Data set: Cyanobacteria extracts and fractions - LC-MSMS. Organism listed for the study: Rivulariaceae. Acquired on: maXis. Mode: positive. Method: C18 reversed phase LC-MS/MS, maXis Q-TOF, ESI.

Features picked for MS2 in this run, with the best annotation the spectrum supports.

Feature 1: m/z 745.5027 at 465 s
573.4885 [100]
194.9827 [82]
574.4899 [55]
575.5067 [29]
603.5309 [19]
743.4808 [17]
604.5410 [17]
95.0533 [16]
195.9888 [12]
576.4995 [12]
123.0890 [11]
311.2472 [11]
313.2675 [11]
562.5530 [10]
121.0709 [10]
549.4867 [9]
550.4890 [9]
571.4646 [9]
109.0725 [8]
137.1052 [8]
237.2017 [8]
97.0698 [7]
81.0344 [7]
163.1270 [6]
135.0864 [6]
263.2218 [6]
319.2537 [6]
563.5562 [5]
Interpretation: Tentative composition C40H74O10P+.
Peak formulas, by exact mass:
  603.5309: C39H71O4+
  575.5067: C37H67O4+
  573.4885: C37H65O4+
  549.4867: C35H65O4+
  263.2218: C14H31O4+
  81.0344: C5H5O+

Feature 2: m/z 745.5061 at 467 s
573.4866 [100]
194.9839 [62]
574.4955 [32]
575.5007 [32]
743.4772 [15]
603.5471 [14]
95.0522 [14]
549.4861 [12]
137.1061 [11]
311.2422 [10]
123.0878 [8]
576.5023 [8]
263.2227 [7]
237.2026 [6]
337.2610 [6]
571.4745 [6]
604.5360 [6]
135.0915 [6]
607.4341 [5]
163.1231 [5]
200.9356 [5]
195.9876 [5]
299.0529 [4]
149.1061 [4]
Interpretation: Tentative composition C40H74O10P+.
Peak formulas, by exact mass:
  575.5007: C37H67O4+
  573.4866: C37H65O4+
  571.4745: C37H63O4+
  549.4861: C35H65O4+
  263.2227: C14H31O4+

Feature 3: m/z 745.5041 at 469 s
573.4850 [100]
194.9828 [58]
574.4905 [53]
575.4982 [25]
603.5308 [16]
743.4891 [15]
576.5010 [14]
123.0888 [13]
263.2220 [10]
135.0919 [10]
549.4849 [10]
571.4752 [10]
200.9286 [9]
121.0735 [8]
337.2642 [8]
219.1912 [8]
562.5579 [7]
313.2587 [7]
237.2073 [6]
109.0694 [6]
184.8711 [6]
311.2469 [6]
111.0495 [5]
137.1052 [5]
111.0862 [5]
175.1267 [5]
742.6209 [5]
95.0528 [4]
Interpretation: Tentative composition C40H74O10P+.
Peak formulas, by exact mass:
  573.4850: C37H65O4+
  571.4752: C37H63O4+
  549.4849: C35H65O4+
  263.2220: C14H31O4+

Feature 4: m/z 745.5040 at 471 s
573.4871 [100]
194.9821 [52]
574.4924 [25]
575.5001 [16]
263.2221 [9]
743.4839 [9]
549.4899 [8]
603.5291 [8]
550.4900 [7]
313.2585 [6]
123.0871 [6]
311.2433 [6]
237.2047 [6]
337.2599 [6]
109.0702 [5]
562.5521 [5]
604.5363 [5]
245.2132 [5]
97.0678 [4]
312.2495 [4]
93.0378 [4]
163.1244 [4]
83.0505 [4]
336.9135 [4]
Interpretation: Tentative composition C40H74O10P+.
Peak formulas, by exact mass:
  575.5001: C37H67O4+
  573.4871: C37H65O4+
  549.4899: C35H65O4+
  337.2599: C17H37O6+
  263.2221: C14H31O4+

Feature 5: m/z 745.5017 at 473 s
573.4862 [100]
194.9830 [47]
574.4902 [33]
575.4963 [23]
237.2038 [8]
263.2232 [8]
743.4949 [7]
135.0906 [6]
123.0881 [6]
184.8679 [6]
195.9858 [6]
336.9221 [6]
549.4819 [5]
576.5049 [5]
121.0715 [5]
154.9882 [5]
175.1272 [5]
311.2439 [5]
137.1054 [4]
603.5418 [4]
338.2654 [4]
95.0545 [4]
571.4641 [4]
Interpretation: Tentative composition C40H74O10P+.
Peak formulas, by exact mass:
  573.4862: C37H65O4+
  263.2232: C14H31O4+
  154.9882: C6H4O3P+

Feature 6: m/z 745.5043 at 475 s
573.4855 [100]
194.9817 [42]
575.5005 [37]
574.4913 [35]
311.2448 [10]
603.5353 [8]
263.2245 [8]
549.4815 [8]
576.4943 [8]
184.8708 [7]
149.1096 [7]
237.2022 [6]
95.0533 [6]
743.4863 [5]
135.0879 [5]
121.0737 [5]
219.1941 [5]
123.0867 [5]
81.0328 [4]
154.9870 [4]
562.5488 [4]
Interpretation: Tentative composition C40H74O10P+.
Peak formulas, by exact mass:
  603.5353: C39H71O4+
  575.5005: C37H67O4+
  573.4855: C37H65O4+
  219.1941: C12H27O3+
  81.0328: C5H5O+

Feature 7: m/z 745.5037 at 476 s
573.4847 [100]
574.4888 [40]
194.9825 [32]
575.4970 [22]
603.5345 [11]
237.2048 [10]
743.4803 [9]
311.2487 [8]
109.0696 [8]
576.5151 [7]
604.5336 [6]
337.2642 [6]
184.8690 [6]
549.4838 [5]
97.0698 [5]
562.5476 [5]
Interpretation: Tentative composition C40H74O10P+.
Peak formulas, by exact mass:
  603.5345: C39H71O4+
  573.4847: C37H65O4+
  549.4838: C35H65O4+

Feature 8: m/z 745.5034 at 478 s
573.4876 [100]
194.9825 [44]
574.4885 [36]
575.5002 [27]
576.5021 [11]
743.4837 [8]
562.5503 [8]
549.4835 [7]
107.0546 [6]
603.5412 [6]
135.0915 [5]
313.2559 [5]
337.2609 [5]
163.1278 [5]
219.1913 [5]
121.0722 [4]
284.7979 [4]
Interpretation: Tentative composition C40H74O10P+.
Peak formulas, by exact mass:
  575.5002: C37H67O4+
  573.4876: C37H65O4+
  337.2609: C17H37O6+
